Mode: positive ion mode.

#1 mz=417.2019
236.128   1.000 [C13H18NO3+ (C9H11NO3 lost)]
253.154   0.643 [C13H21N2O3+ (C9H8O3 lost)]
72.081   0.494 [C4H10N+]
123.044   0.270 [C7H7O2+]
417.201   0.236 [C22H29N2O6+ precursor]
165.055   0.189 [C9H9O3+]
237.131   0.168
254.158   0.097
235.144   0.053 [C13H19N2O2+ (C9H10O4 lost)]
241.042   0.053
86.096   0.047 [C5H12N+]
73.029   0.041 [C3H5O2+]
70.065   0.034
Interpretation: Likely formula C22H28N2O6 ([M+H]+, ion C22H29N2O6+). Estimated probability 0.97. It comes off at 2.6 min.
Candidates for C22H28N2O6 [M+H]+, with the chance of each: O=C(CCc1ccc(O)c(O)c1)NCCCCNC(=O)CCc1ccc(O)c(O)c1 (in silico) (0.20) | O=C(CCc1ccc(O)cc1O)NCCCCNC(=O)CCc1ccc(O)cc1O (0.04) | other (0.76)

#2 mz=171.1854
100.112   1.000 [C6H14N+ (C4H9N lost)]
128.143   0.217 [C8H18N+ (C2H5N lost)]
89.071   0.143
72.045   0.084
72.081   0.084 [C4H10N+ (C6H13N lost)]
113.107   0.064 [C6H13N2+ (C4H10 lost)]
171.185   0.049 [C10H23N2+ precursor]
154.134   0.041
101.116   0.034
86.096   0.030
Interpretation: Likely formula C10H22N2 ([M+H]+, ion C10H23N2+). Estimated probability 0.88. It comes off at 6.9 min.

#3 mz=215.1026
70.065   1.000 [C4H8N+ (C5H7NO4 lost)]
174.991   0.337
215.103   0.291 [C9H15N2O4+ precursor]
137.071   0.227 [C7H9N2O+ (C2H6O3 lost)]
113.964   0.200
193.002   0.192
179.082   0.187 [C9H11N2O2+ (2 H2O lost)]
84.081   0.186 [C5H10N+ (C4H5NO4 lost)]
197.092   0.169 [C9H13N2O3+ (H2O lost)]
95.049   0.122 [C6H7O+ (C3H8N2O3 lost)]
152.071   0.117 [C8H10NO2+ (CH5NO2 lost)]
129.102   0.113 [C6H13N2O+ (C3H2O3 lost)]
115.964   0.096
157.133   0.083
Interpretation: Ion formula C9H15N2O4+; adduct and structure open. Likely class: Carboxylic acids and derivatives. Estimated probability 0.98. It comes off at 0.4 min.
Candidates, with the chance of each: N2-Succinyl-ornithine, NCCCC(NC(=O)CCC(=O)O)C(=O)O as [M+H-H2O]+ (0.07) | CC(=O)C(N)C(=O)N1CCCC1C(=O)O as [M+H]+ (in silico) (0.04) | other (0.89)

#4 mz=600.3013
167.070   1.000 [C9H11O3+]
193.086   0.290 [C11H13O3+]
163.075   0.210 [C10H11O2+]
405.190   0.185 [C22H29O7+ (C7H17NO5 lost)]
181.050   0.117 [C9H9O4+]
355.154   0.115
168.073   0.083
249.112   0.079 [C14H17O4+]
91.889   0.077
194.090   0.076
233.118   0.069 [C14H17O3+]
86.096   0.061
387.180   0.058
423.099   0.055
Interpretation: Likely formula C29H42O12 ([M+NH4]+, ion C29H46NO12+). Estimated probability 0.95. It comes off at 2.9 min.

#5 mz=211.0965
149.060   1.000 [C9H9O2+ (C2H6O2 lost)]
105.034   0.559 [C7H5O+ (C4H10O3 lost)]
80.948   0.151
88.076   0.147
88.953   0.124
109.101   0.115 [C8H13+ (C3H2O4 lost)]
113.060   0.103 [C6H9O2+ (C5H6O2 lost)]
106.037   0.096
81.070   0.096 [C6H9+ (C5H6O4 lost)]
95.085   0.078 [C7H11+ (C4H4O4 lost)]
150.063   0.077
133.101   0.061 [C10H13+ (CH2O4 lost)]
109.065   0.060 [C7H9O+ (C4H6O3 lost)]
95.049   0.058 [C6H7O+ (C5H8O3 lost)]
Interpretation: Ion formula C11H15O4+; adduct and structure open. Estimated probability 0.98. It comes off at 4.4 min.
Candidates for C11H14O4 [M+H]+, with the chance of each: 2-(2-Hydroxyethoxy)ethyl benzoate, O=C(OCCOCCO)c1ccccc1 (0.12) | other (0.88)

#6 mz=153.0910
95.049   1.000 [C6H7O+ (C3H6O lost)]
113.964   0.496
72.937   0.171
131.974   0.154
130.017   0.125
96.052   0.071
102.022   0.065
111.080   0.061 [C7H11O+ (C2H2O lost)]
93.070   0.057 [C7H9+ (C2H4O2 lost)]
90.948   0.049
149.962   0.040
107.085   0.040
153.091   0.040 [C9H13O2+ precursor]
51.940   0.039
Interpretation: Likely formula C9H12O2 ([M+H]+, ion C9H13O2+). Estimated probability 0.91. It comes off at 2.3 min.

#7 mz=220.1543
60.045   1.000 [C2H6NO+ (C8H16O3 lost)]
86.096   0.909 [C5H12N+ (C5H10O4 lost)]
173.129   0.681
132.102   0.625 [C6H14NO2+ (C4H8O2 lost)]
174.132   0.223
141.055   0.195
133.105   0.186
90.977   0.154
202.108   0.148
185.081   0.136
139.076   0.124 [C8H11O2+ (C2H11NO2 lost)]
203.082   0.124
87.100   0.124
87.055   0.122
Interpretation: Likely formula C10H21NO4 ([M+H]+, ion C10H22NO4+). Estimated probability 0.91. It comes off at 0.5 min.

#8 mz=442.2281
227.128   1.000 [C12H19O4+]
181.122   0.771 [C11H17O2+]
209.117   0.682 [C12H17O3+]
163.112   0.617 [C11H15O+]
263.149   0.514 [C12H23O6+ (C6H13NO5 lost)]
245.138   0.444 [C12H21O5+ (C6H15NO6 lost)]
191.107   0.418 [C12H15O2+]
121.101   0.295 [C9H13+]
153.091   0.140 [C9H13O2+]
107.086   0.138 [C8H11+]
167.107   0.131 [C10H15O2+]
228.131   0.116
246.142   0.112
137.084   0.110
Interpretation: Likely formula C18H32O11 ([M+NH4]+, ion C18H36NO11+). Estimated probability 0.96. It comes off at 2.5 min.

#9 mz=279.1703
120.081   1.000 [C8H10N+ (C7H13NO3 lost)]
86.096   0.174 [C5H12N+ (C10H11NO3 lost)]
121.084   0.091
279.170   0.044 [C15H23N2O3+ precursor]
Interpretation: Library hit: H-Phe-Leu-OH; C15H22N2O3; [M+H]+; CC(C)CC(NC(=O)C(N)Cc1ccccc1)C(=O)O. The isomer Phenylalanylisoleucine (CCC(C)C(NC(=O)C(N)Cc1ccccc1)C(=O)O) fits about as well. It comes off at 2.6 min.

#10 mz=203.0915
139.076   1.000 [C8H11O2+ (CH2O2 + H2O lost)]
167.070   0.212 [C9H11O3+ (2 H2O lost)]
111.080   0.187 [C7H11O+ (C2H4O4 lost)]
93.070   0.130 [C7H9+ (C2H6O5 lost)]
140.079   0.089
109.065   0.074
169.086   0.065
83.086   0.051 [C6H11+ (C3H4O5 lost)]
88.039   0.046
121.065   0.044 [C8H9O+ (CH6O4 lost)]
184.133   0.036
81.070   0.033 [C6H9+ (C3H6O5 lost)]
128.951   0.032
Interpretation: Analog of Azelaic acid (O=C(O)CCCCCCCC(=O)O); mass difference +13.9793, +O -H2. So [M+H]+ of C9H14O5. The link is tentative. It comes off at 2.0 min.

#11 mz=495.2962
495.296   1.000 [C28H39N4O4+ precursor]
112.112   0.402 [C7H14N+]
100.076   0.352 [C5H10NO+]
155.118   0.315 [C8H15N2O+]
84.081   0.312 [C5H10N+]
466.268   0.240
98.096   0.192 [C6H12N+]
271.096   0.154 [C16H15O4+]
185.082   0.141
467.273   0.136
72.081   0.134 [C4H10N+]
225.091   0.125 [C15H13O2+]
452.255   0.112 [C26H34N3O4+ (C2H5N lost)]
113.071   0.095 [C5H9N2O+]
Interpretation: Likely formula C28H38N4O4 ([M+H]+, ion C28H39N4O4+). Estimated probability 0.92. It comes off at 2.4 min.
Candidates for C28H38N4O4 [M+H]+, with the chance of each: O=C1CC2NCCCNCCCCN(CCCN1)C(=O)CCc1ccc(O)c(c1)Oc1ccc2cc1 (in silico) (0.17) | O=C1CC2NCCCNCCCCN(CCCN1)C(=O)C(Cc1ccc(O)cc1)c1cc2ccc1O (in silico) (0.03) | other (0.80)

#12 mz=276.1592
276.159   1.000 [C16H22NO3+ precursor]
86.096   0.626 [C5H12N+ (C11H10O3 lost)]
112.076   0.221 [C6H10NO+ (C10H12O2 lost)]
149.060   0.158 [C9H9O2+ (C7H13NO lost)]
84.081   0.090 [C5H10N+ (C11H12O3 lost)]
131.049   0.083 [C9H7O+ (C7H15NO2 lost)]
87.100   0.054
123.044   0.048 [C7H7O2+ (C9H15NO lost)]
69.070   0.045 [C5H9+]
134.096   0.040 [C9H12N+ (C7H10O3 lost)]
157.050   0.037
154.123   0.033 [C9H16NO+ (C7H6O2 lost)]
125.096   0.031 [C8H13O+ (C8H9NO2 lost)]
241.143   0.028
Interpretation: Ion formula C16H22NO3+; adduct and structure open. Estimated probability 1.00. It comes off at 3.6 min.
Candidates for C16H21NO3 [M+H]+, with the chance of each: O=C(CCC=Cc1ccc(O)c(O)c1)N1CCCCC1 (in silico) (0.13) | other (0.87)

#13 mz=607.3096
166.086   1.000 [C9H12NO2+]
180.102   0.457 [C10H14NO2+]
148.076   0.250 [C9H10NO+]
291.170   0.211 [C16H23N2O3+]
303.170   0.199 [C17H23N2O3+]
167.089   0.165
301.155   0.128 [C17H21N2O3+]
305.150   0.111 [C16H21N2O4+]
273.159   0.083 [C16H21N2O2+]
164.921   0.081
91.889   0.079
292.173   0.073
124.076   0.068 [C7H10NO+]
287.138   0.060 [C16H19N2O3+]
Interpretation: Likely formula C33H42N4O7 ([M+H]+, ion C33H43N4O7+). Estimated probability 0.93. It comes off at 3.9 min.

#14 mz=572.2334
181.050   1.000 [C9H9O4+]
185.081   0.176 [C9H13O4+]
182.053   0.109
199.061   0.099 [C9H11O5+]
153.055   0.049 [C8H9O3+]
325.092   0.048 [C15H17O8+]
343.102   0.043 [C15H19O9+]
155.070   0.034
Interpretation: Likely formula C26H34O13 ([M+NH4]+, ion C26H38NO13+). Estimated probability 0.98. It comes off at 3.1 min.
Candidates for C26H34O13 [M+NH4]+, with the chance of each: COc1cc(C(=O)OCC2OC(Oc3c(OC)cc(CCCO)cc3OC)C(O)C(O)C2O)cc(OC)c1O (in silico) (0.08) | COc1cc(C(=O)OCC2OC(Oc3c(OC)cc(CC(C)O)cc3OC)C(O)C(O)C2O)cc(OC)c1O (in silico) (0.03) | other (0.89)

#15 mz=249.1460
249.146   1.000 [C13H22NaO3+ precursor]
129.052   0.707 [C4H10NaO3+ (C9H12 lost)]
124.087   0.083
125.090   0.060
95.085   0.050 [C7H11+ (C6H11NaO3 lost)]
130.056   0.047
151.076   0.045 [C9H11O2+ (C4H11NaO lost)]
125.084   0.038
229.891   0.038
201.912   0.038
138.935   0.036
151.111   0.033 [C10H15O+ (C3H7NaO2 lost)]
161.819   0.032
125.922   0.031
Interpretation: Likely formula C13H22O3 ([M+Na]+, ion C13H22NaO3+). This ion alone may not settle the call. Estimated probability 0.90. It comes off at 3.3 min.

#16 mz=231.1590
133.101   1.000 [C10H13+ (C2H10O4 lost)]
151.112   0.646 [C10H15O+ (C2H8O3 lost)]
231.159   0.570 [C12H23O4+ precursor]
215.128   0.397 [C11H19O4+ (CH4 lost)]
69.070   0.385 [C5H9+ (C7H14O4 lost)]
179.107   0.312 [C11H15O2+ (CH8O2 lost)]
93.070   0.286 [C7H9+ (C5H14O4 lost)]
139.112   0.282 [C9H15O+ (C3H8O3 lost)]
109.101   0.276 [C8H13+ (C4H10O4 lost)]
121.101   0.252 [C9H13+ (C3H10O4 lost)]
81.070   0.241 [C6H9+ (C6H14O4 lost)]
161.096   0.228 [C11H13O+ (CH10O3 lost)]
91.054   0.216 [C7H7+ (C5H16O4 lost)]
97.065   0.173 [C6H9O+ (C6H14O3 lost)]
Interpretation: Ion formula C12H23O4+; adduct and structure open. Estimated probability 1.00. It comes off at 3.0 min.

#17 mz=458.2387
149.060   1.000 [C9H9O2+]
163.075   0.617 [C10H11O2+]
59.050   0.281 [C3H7O+]
173.081   0.182 [C8H13O4+]
193.086   0.153 [C11H13O3+]
105.033   0.149 [C7H5O+]
159.065   0.113 [C7H11O4+]
89.060   0.103 [C4H9O2+]
117.091   0.075 [C6H13O2+]
91.888   0.059
150.063   0.059
164.079   0.058
241.066   0.056
128.953   0.053
Interpretation: Likely formula C22H32O9 ([M+NH4]+, ion C22H36NO9+). Likely class: Benzene and substituted derivatives. Estimated probability 0.93. It comes off at 4.5 min.

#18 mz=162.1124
127.076   1.000 [C7H11O2+ (H2O + NH3 lost)]
139.982   0.509
116.966   0.177
84.960   0.137
85.028   0.105 [C4H5O2+ (C3H11NO lost)]
80.945   0.105
81.070   0.098 [C6H9+ (CH7NO3 lost)]
128.079   0.090
109.065   0.050 [C7H9O+ (2 H2O + NH3 lost)]
138.986   0.041
140.030   0.040
98.956   0.037
71.049   0.033
114.956   0.030
Interpretation: Likely formula C7H12O3 ([M+NH4]+, ion C7H16NO3+). Estimated probability 0.92. It comes off at 0.6 min.

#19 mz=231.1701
86.096   1.000 [C5H12N+ (C6H11NO3 lost)]
72.081   0.243 [C4H10N+ (C7H13NO3 lost)]
97.065   0.205 [C6H9O+ (C5H14N2O2 lost)]
164.930   0.124
84.960   0.098
208.955   0.081
87.100   0.066
91.889   0.057
164.921   0.056
215.092   0.046
97.894   0.043
87.912   0.042
174.142   0.041
135.930   0.040
Interpretation: Likely formula C11H22N2O3 ([M+H]+, ion C11H23N2O3+). Estimated probability 0.98. It comes off at 0.9 min.
Candidates for C11H22N2O3 [M+H]+, with the chance of each: Leucylvaline, CC(C)CC(N)C(=O)NC(C(=O)O)C(C)C (0.17) | other (0.83)

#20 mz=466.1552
115.039   1.000 [C5H7O3+]
133.050   0.677 [C5H9O4+]
155.034   0.666 [C7H7O4+]
87.044   0.603 [C4H7O2+]
97.028   0.537 [C5H5O2+]
69.034   0.388 [C4H5O+]
85.028   0.292 [C4H5O2+]
150.076   0.244 [C5H12NO4+]
137.024   0.154 [C7H5O3+]
60.045   0.075
350.665   0.061
119.916   0.053
107.875   0.052
166.117   0.050
Interpretation: Ion formula C18H28NO13+; adduct and structure open. Estimated probability 1.00. It comes off at 1.0 min.

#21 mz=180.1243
137.082   1.000 [C6H9N4+ (C2H5N lost)]
139.098   0.312 [C6H11N4+ (C2H3N lost)]
180.124   0.287 [C8H14N5+ precursor]
95.060   0.266 [C5H7N2+ (C3H7N3 lost)]
138.086   0.250
138.103   0.237 [C7H12N3+ (CH2N2 lost)]
97.076   0.185 [C5H9N2+ (C3H5N3 lost)]
112.087   0.167 [C5H10N3+ (C3H4N2 lost)]
110.071   0.148 [C5H8N3+ (C3H6N2 lost)]
139.988   0.145
116.972   0.130
123.092   0.116 [C7H11N2+ (CH3N3 lost)]
99.055   0.110
111.092   0.103 [C6H11N2+ (C2H3N3 lost)]
Interpretation: Best ion formula, uncertain: C8H14N5+. Estimated probability 0.58. It comes off at 7.5 min.

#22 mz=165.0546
123.044   1.000 [C7H7O2+ (C2H2O lost)]
84.960   0.650
119.049   0.334 [C8H7O+ (CH2O2 lost)]
95.049   0.243 [C6H7O+ (C3H2O2 lost)]
147.044   0.190 [C9H7O2+ (H2O lost)]
107.073   0.096
102.970   0.090
120.081   0.077
148.076   0.072
124.047   0.070
87.044   0.062
91.054   0.052 [C7H7+ (C2H2O3 lost)]
96.044   0.050
165.054   0.047 [C9H9O3+ precursor]
Interpretation: Ion formula C9H9O3+; adduct and structure open. Estimated probability 1.00. It comes off at 0.4 min.

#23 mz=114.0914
114.091   1.000 [C6H12NO+ precursor]
72.081   0.109 [C4H10N+ (C2H2O lost)]
83.060   0.107
73.076   0.090
71.029   0.077
96.081   0.077 [C6H10N+ (H2O lost)]
79.054   0.067 [C6H7+ (H2O + NH3 lost)]
69.070   0.053 [C5H9+ (CH3NO lost)]
70.065   0.042 [C4H8N+ (C2H4O lost)]
69.045   0.038
74.097   0.031
97.076   0.027
97.065   0.026 [C6H9O+ (NH3 lost)]
56.050   0.023 [C3H6N+ (C3H6O lost)]
Interpretation: Ion formula C6H12NO+; adduct and structure open. Estimated probability 1.00. It comes off at 6.6 min.

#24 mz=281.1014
263.091   1.000 [C14H15O5+ (H2O lost)]
81.034   0.783 [C5H5O+]
281.101   0.597 [C14H17O6+ precursor]
221.081   0.494 [C12H13O4+ (C2H4O2 lost)]
89.060   0.416 [C4H9O2+ (C10H8O4 lost)]
265.141   0.332
235.096   0.307 [C13H15O4+ (CH2O2 lost)]
69.034   0.272 [C4H5O+]
71.049   0.255 [C4H7O+]
220.073   0.228 [C12H12O4+•]
219.065   0.215 [C12H11O4+ (C2H6O2 lost)]
265.106   0.206
195.123   0.187
133.086   0.185 [C6H13O3+ (C8H4O3 lost)]
Interpretation: Best ion formula, uncertain: C14H17O6+. Estimated probability 0.83. It comes off at 2.2 min.

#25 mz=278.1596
197.118   1.000 [C11H17O3+ (CH7NO3 lost)]
215.128   0.710 [C11H19O4+ (CH5NO2 lost)]
125.096   0.296 [C8H13O+ (C4H11NO5 lost)]
189.112   0.258 [C9H17O4+ (C3H7NO2 lost)]
227.128   0.246
153.091   0.227 [C9H13O2+ (C3H11NO4 lost)]
171.102   0.209 [C9H15O3+ (C3H9NO3 lost)]
245.138   0.202
179.107   0.180 [C11H15O2+ (CH9NO4 lost)]
225.112   0.167 [C12H17O4+ (2 H2O + NH3 lost)]
133.101   0.140 [C10H13+ (C2H11NO6 lost)]
97.101   0.130 [C7H13+ (C5H11NO6 lost)]
216.131   0.124
127.112   0.122 [C8H15O+ (C4H9NO5 lost)]
Interpretation: Likely formula C12H20O6 ([M+NH4]+, ion C12H24NO6+). Estimated probability 0.94. It comes off at 2.9 min.
Candidates for C12H20O6 [M+NH4]+, with the chance of each: O=C(O)CCCCCCCC(=O)CC(O)C(=O)O (in silico) (0.14) | 8-[(2S,4S)-2,4-dihydroxy-3-oxooxolan-2-yl]octanoic acid, O=C(O)CCCCCCCC1(O)OCC(O)C1=O (0.09) | other (0.77)

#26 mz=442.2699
206.118   1.000 [C12H16NO2+]
72.081   0.517 [C4H10N+]
442.270   0.445 [C25H36N3O4+ precursor]
107.049   0.150 [C7H7O+]
205.134   0.147 [C12H17N2O+]
207.121   0.142
276.207   0.089 [C16H26N3O+ (C9H10O3 lost)]
149.060   0.059 [C9H9O2+]
277.191   0.054 [C16H25N2O2+ (C9H11NO2 lost)]
220.133   0.054 [C13H18NO2+]
425.243   0.051 [C25H33N2O4+ (NH3 lost)]
112.112   0.047 [C7H14N+]
86.096   0.037
223.144   0.036
Interpretation: Likely formula C25H35N3O4 ([M+H]+, ion C25H36N3O4+). Likely class: Phenols. Estimated probability 0.95. It comes off at 2.6 min.
Candidates for C25H35N3O4 [M+H]+, with the chance of each: NCCCCN(CCCNC(=O)CCc1ccc(O)cc1)C(=O)CCc1ccc(O)cc1 (in silico) (0.17) | O=C(CCc1ccc(O)cc1)NCCCCNCCCNC(=O)CCc1ccc(O)cc1 (in silico) (0.03) | other (0.80)

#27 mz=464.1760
127.039   1.000 [C6H7O3+]
103.039   0.789 [C4H7O3+]
145.050   0.710 [C6H9O4+]
85.028   0.666 [C4H5O2+]
249.076   0.251 [C13H13O5+]
163.060   0.219 [C6H11O5+]
97.029   0.214 [C5H5O2+]
109.029   0.198 [C6H5O2+]
99.044   0.190 [C5H7O2+]
207.066   0.184 [C11H11O4+]
231.065   0.184 [C13H11O4+]
169.050   0.082 [C8H9O4+]
247.082   0.069 [C10H15O7+]
271.081   0.067 [C12H15O7+ (C7H15NO5 lost)]
Interpretation: Ion formula C19H30NO12+; adduct and structure open. Estimated probability 1.00. It comes off at 2.2 min.

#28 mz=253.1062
149.060   1.000 [C9H9O2+ (C4H8O3 lost)]
105.034   0.860 [C7H5O+ (C6H12O4 lost)]
163.075   0.838 [C10H11O2+ (C3H6O3 lost)]
115.075   0.568 [C6H11O2+ (C7H6O3 lost)]
87.044   0.499 [C4H7O2+ (C9H10O3 lost)]
97.065   0.200 [C6H9O+ (C7H8O4 lost)]
69.070   0.107 [C5H9+ (C8H8O5 lost)]
150.063   0.083
186.913   0.060
90.977   0.059
55.055   0.057 [C4H7+ (C9H10O5 lost)]
109.101   0.054 [C8H13+ (C5H4O5 lost)]
81.070   0.053 [C6H9+ (C7H8O5 lost)]
88.047   0.050
Interpretation: Likely formula C13H16O5 ([M+H]+, ion C13H17O5+). Estimated probability 0.94. It comes off at 4.0 min.

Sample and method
Species: Homo sapiens
Mass spectrometer: Q Exactive
Preparation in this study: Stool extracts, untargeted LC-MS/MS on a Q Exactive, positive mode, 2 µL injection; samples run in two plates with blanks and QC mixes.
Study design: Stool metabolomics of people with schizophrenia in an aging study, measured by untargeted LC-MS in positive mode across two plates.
Clinical group: schizophrenia
Material: stool
Method: positive mode, Q Exactive
Title: Schizophrenia and aging study
MassIVE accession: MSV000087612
